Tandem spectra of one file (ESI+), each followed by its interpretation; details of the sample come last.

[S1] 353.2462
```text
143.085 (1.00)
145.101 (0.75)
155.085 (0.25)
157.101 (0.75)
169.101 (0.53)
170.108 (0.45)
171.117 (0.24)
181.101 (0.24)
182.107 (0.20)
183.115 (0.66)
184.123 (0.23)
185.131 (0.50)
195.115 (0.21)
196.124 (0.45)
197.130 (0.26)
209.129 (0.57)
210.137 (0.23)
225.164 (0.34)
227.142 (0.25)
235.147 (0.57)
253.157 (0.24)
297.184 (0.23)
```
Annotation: Ion formula C24H33O2+; adduct and structure open. Likely class: Steroids and steroid derivatives. (p = 1.00). It comes off at 5.1 min.
Fragment ions: 143.085 = C11H11+; 145.101 = C11H13+; 155.085 = C12H11+; 157.101 = C12H13+; 169.101 = C13H13+; 171.117 = C13H15+; 181.101 = C14H13+; 183.115 = C14H15+; 185.131 = C14H17+; 195.115 = C15H15+; 225.164 = C17H21+; 227.142 = C16H19O+; 235.147 = C18H19+; 253.157 = C18H21O+; 297.184 = C20H25O2+

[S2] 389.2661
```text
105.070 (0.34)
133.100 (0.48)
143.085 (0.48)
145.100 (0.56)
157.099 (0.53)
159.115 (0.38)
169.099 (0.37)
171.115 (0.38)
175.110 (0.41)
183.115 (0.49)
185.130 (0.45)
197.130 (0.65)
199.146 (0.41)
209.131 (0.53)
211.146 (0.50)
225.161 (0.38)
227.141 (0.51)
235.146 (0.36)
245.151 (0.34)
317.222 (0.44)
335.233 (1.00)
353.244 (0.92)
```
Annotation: Ion formula C24H37O4+; adduct and structure open. (p = 1.00). It comes off at 5.1 min.
Fragment ions: 105.070 = C8H9+; 133.100 = C10H13+; 143.085 = C11H11+; 145.100 = C11H13+; 157.099 = C12H13+; 159.115 = C12H15+; 169.099 = C13H13+; 171.115 = C13H15+; 175.110 = C12H15O+; 183.115 = C14H15+; 185.130 = C14H17+; 197.130 = C15H17+; 199.146 = C15H19+; 209.131 = C16H17+; 211.146 = C16H19+; 225.161 = C17H21+; 227.141 = C16H19O+; 245.151 = C16H21O2+; 317.222 = C24H29+; 335.233 = C24H31O+; 353.244 = C24H33O2+

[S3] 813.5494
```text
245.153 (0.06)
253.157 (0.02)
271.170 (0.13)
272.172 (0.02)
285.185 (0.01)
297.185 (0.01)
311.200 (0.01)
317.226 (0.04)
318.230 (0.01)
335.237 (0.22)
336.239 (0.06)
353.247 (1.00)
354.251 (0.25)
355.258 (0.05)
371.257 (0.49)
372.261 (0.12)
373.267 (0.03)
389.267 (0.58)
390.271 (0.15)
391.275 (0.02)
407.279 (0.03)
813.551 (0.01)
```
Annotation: Ion formula C48H77O10+; adduct and structure open. Likely class: Steroids and steroid derivatives. (p = 1.00). It comes off at 5.1 min.
Fragment ions: 245.153 = C16H21O2+; 271.170 = C18H23O2+; 335.237 = C24H31O+; 353.247 = C24H33O2+; 371.257 = C24H35O3+; 389.267 = C24H37O4+; 813.551 = precursor

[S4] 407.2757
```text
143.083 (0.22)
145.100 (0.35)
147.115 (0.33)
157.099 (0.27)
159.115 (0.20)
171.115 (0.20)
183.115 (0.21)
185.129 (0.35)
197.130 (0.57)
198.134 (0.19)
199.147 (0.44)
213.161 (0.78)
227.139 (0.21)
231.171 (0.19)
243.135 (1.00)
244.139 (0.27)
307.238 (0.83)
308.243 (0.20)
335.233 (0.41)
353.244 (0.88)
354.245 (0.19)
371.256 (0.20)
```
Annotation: Putatively 3-alpha-7-beta-12-keto (C24H38O5, [M+H]+): CC(CCC(=O)O)C1CCC2C3C(O)CC4CC(O)CCC4(C)C3CC(=O)C12C No standard was run, so an isomer is possible. It comes off at 5.2 min.
Fragment ions: 145.100 = C11H13+; 147.115 = C11H15+; 157.099 = C12H13+; 159.115 = C12H15+; 171.115 = C13H15+; 183.115 = C14H15+; 197.130 = C15H17+; 199.147 = C15H19+; 213.161 = C16H21+; 231.171 = C16H23O+; 335.233 = C24H31O+; 353.244 = C24H33O2+; 371.256 = C24H35O3+

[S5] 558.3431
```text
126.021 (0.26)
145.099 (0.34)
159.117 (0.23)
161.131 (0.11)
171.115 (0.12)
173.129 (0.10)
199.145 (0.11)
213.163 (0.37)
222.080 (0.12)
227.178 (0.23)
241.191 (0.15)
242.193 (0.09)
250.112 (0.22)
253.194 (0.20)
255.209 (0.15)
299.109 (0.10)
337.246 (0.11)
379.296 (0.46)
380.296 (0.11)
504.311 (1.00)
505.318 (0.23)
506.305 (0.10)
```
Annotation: Likely formula C29H51NO7S ([M+H]+, ion C29H52NO7S+). (p = 0.91). It comes off at 5.2 min.
Fragment ions: 126.021 = C2H8NO3S+; 145.099 = C11H13+; 159.117 = C12H15+; 161.131 = C12H17+; 171.115 = C13H15+; 213.163 = C16H21+; 222.080 = C8H16NO4S+; 227.178 = C17H23+; 242.193 = C14H28NS+; 253.194 = C19H25+; 255.209 = C19H27+; 379.296 = C27H39O+; 504.311 = C29H46NO4S+; 505.318 = C26H49O7S+
Chance of each structure for C29H51NO7S [M+H]+: CC(CCCC(C)C1CCC2C3C(O)CC4CC(O)CCC4(C)C3CC(O)C12C)C(=O)NCCS(=O)(=O)O, p=0.45; CC(CCCC(C)C1CCC2C3C(O)CC4CC(O)CC(O)C4(C)C3CCC12C)C(=O)NCCS(=O)(=O)O, p=0.03; none of these, p=0.52

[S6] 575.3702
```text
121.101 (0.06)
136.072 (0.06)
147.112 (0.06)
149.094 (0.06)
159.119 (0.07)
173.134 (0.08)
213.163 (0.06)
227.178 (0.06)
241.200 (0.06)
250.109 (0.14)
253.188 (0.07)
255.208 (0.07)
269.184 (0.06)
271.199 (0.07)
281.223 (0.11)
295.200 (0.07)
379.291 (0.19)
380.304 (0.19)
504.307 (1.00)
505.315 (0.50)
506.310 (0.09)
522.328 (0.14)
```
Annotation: Likely formula C29H51NO7S ([M+NH4]+, ion C29H55N2O7S+). Likely class: Steroids and steroid derivatives. (p = 0.93). It comes off at 5.2 min.
Fragment ions: 121.101 = C9H13+; 147.112 = C6H15N2O2+; 159.119 = C9H19S+; 173.134 = C10H21S+; 213.163 = C16H21+; 227.178 = C17H23+; 250.109 = C10H20NO4S+; 253.188 = C14H25N2O2+; 269.184 = C14H25N2O3+; 271.199 = C14H27N2O3+; 295.200 = C16H27N2O3+; 505.315 = C26H49O7S+
Chance of each structure for C29H51NO7S [M+NH4]+: CC(CCCC(C)C1CCC2C3C(O)CC4CC(O)CCC4(C)C3CC(O)C12C)C(=O)NCCS(=O)(=O)O, p=0.47; none of these, p=0.53

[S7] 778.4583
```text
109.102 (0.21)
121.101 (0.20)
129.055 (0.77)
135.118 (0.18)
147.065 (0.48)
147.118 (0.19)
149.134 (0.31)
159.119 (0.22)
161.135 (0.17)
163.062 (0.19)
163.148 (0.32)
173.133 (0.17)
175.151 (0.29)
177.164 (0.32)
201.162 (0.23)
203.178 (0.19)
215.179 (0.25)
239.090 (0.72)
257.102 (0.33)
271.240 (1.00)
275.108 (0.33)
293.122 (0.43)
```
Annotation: Likely formula C38H64O15 ([M+NH4]+, ion C38H68NO15+). (p = 0.97). It comes off at 5.3 min.
Fragment ions: 121.101 = C9H13+; 129.055 = C6H9O3+; 147.065 = C6H11O4+; 163.148 = C12H19+; 173.133 = C13H17+; 177.164 = C13H21+; 201.162 = C15H21+; 203.178 = C15H23+; 215.179 = C16H23+; 239.090 = C12H15O5+; 257.102 = C12H17O6+; 271.240 = C20H31+; 293.122 = C12H21O8+

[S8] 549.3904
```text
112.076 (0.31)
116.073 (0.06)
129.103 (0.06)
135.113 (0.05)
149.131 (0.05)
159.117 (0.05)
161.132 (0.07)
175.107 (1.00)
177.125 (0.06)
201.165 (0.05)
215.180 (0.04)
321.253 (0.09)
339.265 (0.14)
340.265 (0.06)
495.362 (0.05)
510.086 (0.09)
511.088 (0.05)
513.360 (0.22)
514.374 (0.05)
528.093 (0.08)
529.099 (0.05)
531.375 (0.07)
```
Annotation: Likely formula C31H52N2O6 ([M+H]+, ion C31H53N2O6+). (p = 0.91). It comes off at 5.3 min.
Fragment ions: 112.076 = C6H10NO+; 129.103 = C6H13N2O+; 135.113 = C5H15N2O2+; 149.131 = C11H17+; 159.117 = C12H15+; 161.132 = C12H17+; 175.107 = C7H15N2O3+; 215.180 = C16H23+; 321.253 = C19H33N2O2+; 340.265 = C23H34NO+; 495.362 = C29H51O6+; 531.375 = C31H51N2O5+
Chance of each structure for C31H52N2O6 [M+H]+: CC(=O)NC(CCCNC(=O)CCC(C)C1CCC2C3CCC4CC(O)CCC4(C)C3CC(O)C12C)C(=O)O, p=0.17; CC(=O)NC(CCCNC(=O)CCC(C)C1CCC2C3C(O)CC4CC(O)CCC4(C)C3CCC12C)C(=O)O, p=0.14; CC(=O)NCCCC(NC(=O)CCC(C)C1CCC2C3CCC4CC(O)CCC4(C)C3CC(O)C12C)C(=O)O (in silico), p=0.11; CC(=O)NC(CCCNC(=O)CCC(C)C1CCC2C3CC(O)C4CC(O)CCC4(C)C3CCC12C)C(=O)O, p=0.09; none of these, p=0.49

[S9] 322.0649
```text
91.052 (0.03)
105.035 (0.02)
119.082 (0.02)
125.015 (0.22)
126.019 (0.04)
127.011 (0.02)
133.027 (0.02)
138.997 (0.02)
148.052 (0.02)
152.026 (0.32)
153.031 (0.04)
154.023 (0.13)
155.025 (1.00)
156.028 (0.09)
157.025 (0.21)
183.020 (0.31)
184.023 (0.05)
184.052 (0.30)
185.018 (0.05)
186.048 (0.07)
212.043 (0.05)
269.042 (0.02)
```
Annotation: Neutral formula C16H16ClNO2S ([M+H]+); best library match Clopidogrel, SMILES COC(=O)C(c1ccccc1Cl)N1CCc2sccc2C1. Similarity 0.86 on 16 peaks. It comes off at 5.4 min.
Fragment ions: 125.015 = C7H6Cl+ chlorobenzyl; 152.026 = C8H7ClN+; 155.025 = C8H8ClO+; 183.020 = C9H8ClO2+ (piece *C(C(=O)OC)c1ccccc1Cl); 184.052 = C9H11ClNO+; 185.018 = C9H10ClS+

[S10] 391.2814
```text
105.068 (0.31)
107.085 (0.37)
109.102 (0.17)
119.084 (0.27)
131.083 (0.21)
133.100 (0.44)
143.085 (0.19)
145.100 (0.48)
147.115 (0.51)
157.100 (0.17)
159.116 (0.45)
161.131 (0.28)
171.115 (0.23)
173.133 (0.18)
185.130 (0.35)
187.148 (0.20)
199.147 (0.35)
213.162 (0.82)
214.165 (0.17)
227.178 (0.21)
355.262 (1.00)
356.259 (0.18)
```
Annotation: C24H40O5, seen as [M+H-H2O]+. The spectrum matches cholic acid, CC(CCC(=O)O)C1CCC2C3C(O)CC4CC(O)CCC4(C)C3CC(O)C12C (MSI level 2). A positional isomer or stereoisomer could give the same spectrum. It comes off at 5.4 min.
Fragment ions: 107.085 = C8H11+; 109.102 = C8H13+; 119.084 = C9H11+; 133.100 = C10H13+; 145.100 = C11H13+; 147.115 = C11H15+; 157.100 = C12H13+; 159.116 = C12H15+; 161.131 = C12H17+; 171.115 = C13H15+; 173.133 = C13H17+; 185.130 = C14H17+; 187.148 = C14H19+; 199.147 = C15H19+; 213.162 = C16H21+; 227.178 = C17H23+; 355.262 = C24H35O2+

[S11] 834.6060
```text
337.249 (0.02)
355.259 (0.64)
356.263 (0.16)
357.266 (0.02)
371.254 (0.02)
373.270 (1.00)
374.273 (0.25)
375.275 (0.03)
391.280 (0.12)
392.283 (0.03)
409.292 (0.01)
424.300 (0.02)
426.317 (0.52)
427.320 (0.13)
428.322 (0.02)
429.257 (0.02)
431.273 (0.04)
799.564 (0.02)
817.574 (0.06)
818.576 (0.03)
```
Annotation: Ion formula C48H84NO10+; adduct and structure open. (p = 0.97). It comes off at 5.5 min.
Fragment ions: 355.259 = C24H35O2+; 373.270 = C24H37O3+; 391.280 = C24H39O4+; 431.273 = C33H35+; 817.574 = C48H81O10+

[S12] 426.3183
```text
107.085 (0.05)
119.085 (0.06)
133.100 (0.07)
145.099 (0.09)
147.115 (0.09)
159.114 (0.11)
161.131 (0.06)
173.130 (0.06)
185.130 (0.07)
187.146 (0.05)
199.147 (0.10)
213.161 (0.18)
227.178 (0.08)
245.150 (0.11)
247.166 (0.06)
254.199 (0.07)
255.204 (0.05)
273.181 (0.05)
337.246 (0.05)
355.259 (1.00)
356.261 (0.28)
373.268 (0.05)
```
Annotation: Level 2: cholic acid | C24H40O5 | [M+NH4]+ | C1CC2C3C(O)CC4CC(O)CCC4(C)C3CC(O)C2(C)C1C(C)CCC(=O)O Possibly an in-source product of S11. It comes off at 5.5 min.
Fragment ions: 107.085 = C8H11+; 119.085 = C9H11+; 133.100 = C10H13+; 145.099 = C11H13+; 147.115 = C11H15+; 161.131 = C12H17+; 173.130 = C13H17+; 185.130 = C14H17+; 187.146 = C14H19+; 199.147 = C15H19+; 227.178 = C17H23+; 355.259 = C24H35O2+

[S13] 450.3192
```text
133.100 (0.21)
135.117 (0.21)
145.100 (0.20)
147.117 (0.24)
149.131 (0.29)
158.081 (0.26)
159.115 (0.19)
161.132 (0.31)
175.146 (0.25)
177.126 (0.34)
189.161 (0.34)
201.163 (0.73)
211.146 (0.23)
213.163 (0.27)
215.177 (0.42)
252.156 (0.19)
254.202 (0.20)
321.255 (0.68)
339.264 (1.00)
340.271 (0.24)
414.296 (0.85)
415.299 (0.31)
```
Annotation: Ion formula C26H44NO5+; adduct and structure open. (p = 1.00). It comes off at 5.5 min.
Fragment ions: 133.100 = C10H13+; 135.117 = C10H15+; 145.100 = C11H13+; 147.117 = C11H15+; 149.131 = C11H17+; 158.081 = C7H12NO3+; 159.115 = C12H15+; 161.132 = C12H17+; 175.146 = C13H19+; 177.126 = C12H17O+; 189.161 = C14H21+; 201.163 = C15H21+; 211.146 = C16H19+; 213.163 = C16H21+; 215.177 = C16H23+; 321.255 = C24H33+; 339.264 = C24H35O+; 414.296 = C26H40NO3+

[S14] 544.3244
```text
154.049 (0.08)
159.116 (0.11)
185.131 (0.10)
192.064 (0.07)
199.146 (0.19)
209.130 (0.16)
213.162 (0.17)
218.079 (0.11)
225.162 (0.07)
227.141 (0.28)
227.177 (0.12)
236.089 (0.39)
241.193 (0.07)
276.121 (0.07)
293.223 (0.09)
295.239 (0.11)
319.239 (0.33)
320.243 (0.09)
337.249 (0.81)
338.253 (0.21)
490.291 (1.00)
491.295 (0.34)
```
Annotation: Ion formula C31H46NO7+; adduct and structure open. (p = 0.99). It comes off at 5.7 min.
Fragment ions: 154.049 = C7H8NO3+; 159.116 = C12H15+; 185.131 = C14H17+; 192.064 = C10H10NO3+; 199.146 = C15H19+; 209.130 = C16H17+; 213.162 = C16H21+; 218.079 = C12H12NO3+; 225.162 = C17H21+; 227.141 = C16H19O+; 227.177 = C17H23+; 236.089 = C12H14NO4+; 241.193 = C18H25+; 276.121 = C15H18NO4+; 293.223 = C22H29+; 295.239 = C22H31+; 319.239 = C24H31+; 337.249 = C24H33O+; 490.291 = C31H40NO4+

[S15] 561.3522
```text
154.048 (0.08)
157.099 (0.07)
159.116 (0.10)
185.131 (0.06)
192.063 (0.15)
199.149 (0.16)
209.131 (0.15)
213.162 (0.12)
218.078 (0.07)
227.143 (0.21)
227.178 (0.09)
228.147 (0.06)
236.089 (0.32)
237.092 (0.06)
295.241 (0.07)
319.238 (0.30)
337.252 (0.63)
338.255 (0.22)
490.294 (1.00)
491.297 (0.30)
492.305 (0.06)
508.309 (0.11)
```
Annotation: Likely formula C31H45NO7 ([M+NH4]+, ion C31H49N2O7+). (p = 0.94). It comes off at 5.7 min.
Fragment ions: 154.048 = C7H8NO3+; 157.099 = C12H13+; 159.116 = C12H15+; 185.131 = C14H17+; 192.063 = C10H10NO3+; 199.149 = C15H19+; 209.131 = C16H17+; 213.162 = C16H21+; 227.143 = C16H19O+; 227.178 = C17H23+; 236.089 = C12H14NO4+; 295.241 = C22H31+; 337.252 = C24H33O+; 490.294 = C31H40NO4+
Chance of each structure for C31H45NO7 [M+NH4]+: CC(CCC(=O)Nc1ccc(O)c(C(=O)O)c1)C1CCC2C3C(O)CC4CC(O)CCC4(C)C3CC(O)C12C (in silico), p=0.15; none of these, p=0.85

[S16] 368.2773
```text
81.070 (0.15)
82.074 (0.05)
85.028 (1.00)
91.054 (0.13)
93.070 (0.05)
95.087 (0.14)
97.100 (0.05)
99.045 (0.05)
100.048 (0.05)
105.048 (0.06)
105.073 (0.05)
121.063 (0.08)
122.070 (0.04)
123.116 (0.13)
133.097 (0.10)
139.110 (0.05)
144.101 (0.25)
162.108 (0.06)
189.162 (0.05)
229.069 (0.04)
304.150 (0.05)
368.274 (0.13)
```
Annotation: Ion formula C21H38NO4+; adduct and structure open. (p = 1.00). It comes off at 5.9 min.
Fragment ions: 81.070 = C6H9+; 85.028 = C4H5O2+; 91.054 = C7H7+; 93.070 = C7H9+; 97.100 = C7H13+; 121.063 = C8H9O+; 123.116 = C9H15+; 139.110 = C9H15O+; 144.101 = C7H14NO2+; 189.162 = C14H21+; 368.274 = precursor

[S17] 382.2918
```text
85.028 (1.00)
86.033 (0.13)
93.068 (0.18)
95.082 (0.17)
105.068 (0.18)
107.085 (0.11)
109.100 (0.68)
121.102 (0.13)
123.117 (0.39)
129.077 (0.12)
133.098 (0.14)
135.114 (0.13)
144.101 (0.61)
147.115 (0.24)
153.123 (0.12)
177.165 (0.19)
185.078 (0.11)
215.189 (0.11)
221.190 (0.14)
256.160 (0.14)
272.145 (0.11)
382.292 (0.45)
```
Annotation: Ion formula C22H40NO4+; adduct and structure open. (p = 1.00). It comes off at 6.0 min.
Fragment ions: 85.028 = C4H5O2+; 93.068 = C7H9+; 107.085 = C8H11+; 109.100 = C8H13+; 121.102 = C9H13+; 123.117 = C9H15+; 144.101 = C7H14NO2+; 147.115 = C11H15+; 221.190 = C15H25O+; 382.292 = precursor

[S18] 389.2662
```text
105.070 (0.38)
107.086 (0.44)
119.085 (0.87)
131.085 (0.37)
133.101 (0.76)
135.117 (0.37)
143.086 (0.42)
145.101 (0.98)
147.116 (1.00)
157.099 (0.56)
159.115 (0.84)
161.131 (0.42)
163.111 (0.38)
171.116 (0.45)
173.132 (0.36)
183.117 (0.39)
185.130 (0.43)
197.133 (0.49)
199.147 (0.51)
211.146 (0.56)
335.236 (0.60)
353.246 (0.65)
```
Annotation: Ion formula C24H37O4+; adduct and structure open. Likely class: Steroids and steroid derivatives. May be an in-source fragment. (p = 0.99). It comes off at 6.1 min.
Fragment ions: 105.070 = C8H9+; 107.086 = C8H11+; 119.085 = C9H11+; 131.085 = C10H11+; 133.101 = C10H13+; 135.117 = C10H15+; 143.086 = C11H11+; 145.101 = C11H13+; 147.116 = C11H15+; 157.099 = C12H13+; 159.115 = C12H15+; 161.131 = C12H17+; 163.111 = C11H15O+; 171.116 = C13H15+; 173.132 = C13H17+; 183.117 = C14H15+; 197.133 = C15H17+; 199.147 = C15H19+; 211.146 = C16H19+; 335.236 = C24H31O+; 353.246 = C24H33O2+

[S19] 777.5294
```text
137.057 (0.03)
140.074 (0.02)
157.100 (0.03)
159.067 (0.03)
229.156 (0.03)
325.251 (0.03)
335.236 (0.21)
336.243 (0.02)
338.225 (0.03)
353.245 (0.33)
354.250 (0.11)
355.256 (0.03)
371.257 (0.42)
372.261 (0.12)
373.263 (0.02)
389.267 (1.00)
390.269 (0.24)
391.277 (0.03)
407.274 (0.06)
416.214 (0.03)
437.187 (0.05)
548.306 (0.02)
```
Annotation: Ion formula probably C48H73O8+. Likely class: Steroids and steroid derivatives. (p = 0.89). It comes off at 6.1 min.
Fragment ions: 335.236 = C24H31O+; 353.245 = C24H33O2+; 371.257 = C24H35O3+; 389.267 = C24H37O4+

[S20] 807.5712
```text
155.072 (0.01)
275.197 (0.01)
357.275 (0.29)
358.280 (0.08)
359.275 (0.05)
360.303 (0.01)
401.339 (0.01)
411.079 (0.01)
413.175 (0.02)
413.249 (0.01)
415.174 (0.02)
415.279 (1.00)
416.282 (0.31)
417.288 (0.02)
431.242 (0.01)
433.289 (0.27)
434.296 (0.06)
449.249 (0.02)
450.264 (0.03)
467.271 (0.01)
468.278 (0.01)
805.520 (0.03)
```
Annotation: Ion formula C48H80NaO8+; adduct and structure open. (p = 1.00). It comes off at 6.2 min.

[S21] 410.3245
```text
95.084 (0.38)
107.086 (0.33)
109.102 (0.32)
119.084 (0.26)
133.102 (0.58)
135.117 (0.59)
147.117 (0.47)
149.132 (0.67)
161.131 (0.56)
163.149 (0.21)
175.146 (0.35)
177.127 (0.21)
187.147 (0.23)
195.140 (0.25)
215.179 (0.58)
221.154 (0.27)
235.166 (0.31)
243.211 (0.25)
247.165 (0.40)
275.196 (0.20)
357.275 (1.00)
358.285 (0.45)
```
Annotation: Ion formula C24H44NO4+; adduct and structure open. (p = 1.00). It comes off at 6.3 min.
Fragment ions: 95.084 = C7H11+; 107.086 = C8H11+; 109.102 = C8H13+; 119.084 = C9H11+; 133.102 = C10H13+; 135.117 = C10H15+; 147.117 = C11H15+; 149.132 = C11H17+; 161.131 = C12H17+; 175.146 = C13H19+; 177.127 = C12H17O+; 187.147 = C14H19+; 215.179 = C16H23+; 221.154 = C14H21O2+; 357.275 = C24H37O2+

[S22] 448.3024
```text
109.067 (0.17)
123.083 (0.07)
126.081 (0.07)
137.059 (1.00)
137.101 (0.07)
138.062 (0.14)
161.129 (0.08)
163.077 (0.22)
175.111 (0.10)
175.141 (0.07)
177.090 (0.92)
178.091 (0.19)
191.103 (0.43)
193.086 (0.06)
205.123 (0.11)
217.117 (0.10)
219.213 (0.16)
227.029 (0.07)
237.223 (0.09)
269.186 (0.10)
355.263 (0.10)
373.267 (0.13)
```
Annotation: Ion formula C26H42NO5+; adduct and structure open. (p = 0.95). It comes off at 6.9 min.
Fragment ions: 137.059 = C8H9O2+; 175.111 = C12H15O+; 177.090 = C11H13O2+; 193.086 = C11H13O3+; 355.263 = C24H35O2+

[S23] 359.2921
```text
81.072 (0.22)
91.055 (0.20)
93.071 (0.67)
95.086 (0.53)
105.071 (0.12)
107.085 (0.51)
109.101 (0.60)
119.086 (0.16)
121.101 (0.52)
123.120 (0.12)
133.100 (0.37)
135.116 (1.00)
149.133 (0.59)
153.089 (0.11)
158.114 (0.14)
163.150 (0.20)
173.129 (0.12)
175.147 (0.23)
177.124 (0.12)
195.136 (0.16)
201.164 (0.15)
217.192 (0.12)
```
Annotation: Ion formula C24H39O2+; adduct and structure open. (p = 1.00). It comes off at 7.3 min.
Fragment ions: 91.055 = C7H7+; 93.071 = C7H9+; 95.086 = C7H11+; 107.085 = C8H11+; 109.101 = C8H13+; 119.086 = C9H11+; 121.101 = C9H13+; 133.100 = C10H13+; 135.116 = C10H15+; 149.133 = C11H17+; 153.089 = C9H13O2+; 175.147 = C13H19+; 195.136 = C12H19O2+; 201.164 = C15H21+

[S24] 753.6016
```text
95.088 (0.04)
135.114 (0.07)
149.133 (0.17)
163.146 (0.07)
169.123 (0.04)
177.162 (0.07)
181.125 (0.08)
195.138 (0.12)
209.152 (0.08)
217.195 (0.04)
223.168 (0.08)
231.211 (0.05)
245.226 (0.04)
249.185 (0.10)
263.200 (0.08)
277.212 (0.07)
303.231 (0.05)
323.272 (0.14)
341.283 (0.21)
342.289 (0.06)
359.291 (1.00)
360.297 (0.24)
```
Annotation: Ion formula C48H81O6+; adduct and structure open. (p = 1.00). It comes off at 7.3 min.
Fragment ions: 149.133 = C11H17+; 163.146 = C12H19+; 169.123 = C10H17O2+; 177.162 = C13H21+; 195.138 = C12H19O2+; 209.152 = C13H21O2+; 217.195 = C16H25+; 223.168 = C14H23O2+; 231.211 = C17H27+; 245.226 = C18H29+; 249.185 = C16H25O2+; 263.200 = C17H27O2+; 303.231 = C20H31O2+; 323.272 = C24H35+; 341.283 = C24H37O+; 359.291 = C24H39O2+

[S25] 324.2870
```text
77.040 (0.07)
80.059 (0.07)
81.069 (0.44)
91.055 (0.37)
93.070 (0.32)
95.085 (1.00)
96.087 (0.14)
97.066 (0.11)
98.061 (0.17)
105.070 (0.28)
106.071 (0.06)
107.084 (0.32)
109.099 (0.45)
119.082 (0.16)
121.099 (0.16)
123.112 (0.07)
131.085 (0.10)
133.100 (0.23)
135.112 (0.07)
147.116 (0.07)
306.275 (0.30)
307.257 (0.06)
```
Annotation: Ion formula C20H38NO2+; adduct and structure open. (p = 1.00). It comes off at 7.4 min.
Fragment ions: 81.069 = C6H9+; 93.070 = C7H9+; 95.085 = C7H11+; 98.061 = C5H8NO+; 105.070 = C8H9+; 107.084 = C8H11+; 121.099 = C9H13+; 131.085 = C10H11+; 133.100 = C10H13+; 147.116 = C11H15+; 306.275 = C20H36NO+

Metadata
Listed for the study as a whole: Homo sapiens, Bacteria
MS platform: Orbitrap Fusion
Preparation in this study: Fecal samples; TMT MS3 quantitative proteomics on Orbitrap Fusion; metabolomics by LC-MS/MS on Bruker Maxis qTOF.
Study design: Fecal samples from patients with ulcerative colitis of varying endoscopic severity were profiled by metabolomics and TMT metaproteomics. The design compares severity groups (UC 1 to 5) based on clinical endoscopic scores.
Dataset: UC Severity Multiomics MSV000082094
Repository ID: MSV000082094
